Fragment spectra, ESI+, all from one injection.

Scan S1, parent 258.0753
115.0548 = 495 (C9H7+)
116.0523 = 70
127.0561 = 55
130.0290 = 38
140.0492 = 49 (C10H6N+)
142.0649 = 65 (C10H8N+)
145.0640 = 55 (C10H9O+)
155.0594 = 104
170.0594 = 127 (C11H8NO+ (loss of C3H4O3))
198.0546 = 1000 (C12H8NO2+ (loss of C2H4O2))
199.0572 = 141
226.0487 = 39
244.0594 = 92 (C13H10NO4+ (loss of CH2))
258.0775 = 109 (C14H12NO4+ (precursor))
ID: Ion C14H12NO4+, likely [M+H]+ of C14H11NO4; structure open. Estimated probability 0.96. RT = 714 s

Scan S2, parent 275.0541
67.0570 = 76
73.0516 = 121
77.0374 = 72
90.8998 = 99
91.0140 = 89
103.0539 = 372 (C8H7+)
117.0557 = 72
119.0143 = 280
119.0496 = 89 (C8H7O+)
131.0476 = 233
171.0445 = 93 (C11H7O2+)
215.0344 = 1000 (C12H7O4+ (loss of C2H4O2))
216.0438 = 136
256.0658 = 107
ID: Ion formula C14H11O6+; adduct and structure open. Estimated probability 0.96. RT = 720 s

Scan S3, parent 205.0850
77.0383 = 153 (C6H5+)
91.0539 = 113 (C7H7+)
115.0538 = 226 (C9H7+ (loss of C3H6O3))
116.0600 = 183
121.0291 = 298 (C7H5O2+ (loss of C5H8O))
145.0649 = 271 (C10H9O+ (loss of C2H4O2))
146.0677 = 131
147.0441 = 248 (C9H7O2+ (loss of C3H6O))
174.0676 = 221 (C11H10O2+•)
177.0909 = 153 (C11H13O2+ (loss of CO))
187.0782 = 119
189.0571 = 237
190.0622 = 1000 (C11H10O3+•)
205.0869 = 476 (C12H13O3+ (precursor))
ID: Ion formula C12H13O3+; adduct and structure open. Estimated probability 1.00. RT = 727 s

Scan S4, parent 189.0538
65.0391 = 113
77.0391 = 55
89.0382 = 267
105.0701 = 84
115.0542 = 465 (C9H7+ (loss of C2H2O3))
121.0283 = 892 (C7H5O2+ (loss of C4H4O))
122.0331 = 83
133.0645 = 238 (C9H9O+ (loss of C2O2))
134.0667 = 46
143.0495 = 55 (C10H7O+ (loss of CH2O2))
161.0597 = 1000 (C10H9O2+ (loss of CO))
162.0627 = 130
171.0469 = 65
189.0549 = 887 (C11H9O3+ (precursor))
ID: [M+H]+ of C11H8O3. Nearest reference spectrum Plumbagin, CC1=CC(=O)c2c(O)cccc2C1=O; the fit is partial, so an isomer is as likely. RT = 821 s

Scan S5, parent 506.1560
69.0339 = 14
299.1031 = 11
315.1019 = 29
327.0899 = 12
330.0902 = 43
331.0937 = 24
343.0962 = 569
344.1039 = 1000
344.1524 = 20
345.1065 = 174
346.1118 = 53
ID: Unknown. RT = 861 s

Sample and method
Organism or sample type: Nepenthes x ventrata
Acquired on: Bruker Daltonics maXis series
Preparation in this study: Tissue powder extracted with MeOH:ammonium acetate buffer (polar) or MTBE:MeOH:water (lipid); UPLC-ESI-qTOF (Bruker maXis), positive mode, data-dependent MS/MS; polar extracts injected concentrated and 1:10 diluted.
Material: leaf blade
Time: 72 h
Method: concentrated injection, positive mode
Treatment: untreated (no prey)
Extract: polar (methanol buffer)
Study: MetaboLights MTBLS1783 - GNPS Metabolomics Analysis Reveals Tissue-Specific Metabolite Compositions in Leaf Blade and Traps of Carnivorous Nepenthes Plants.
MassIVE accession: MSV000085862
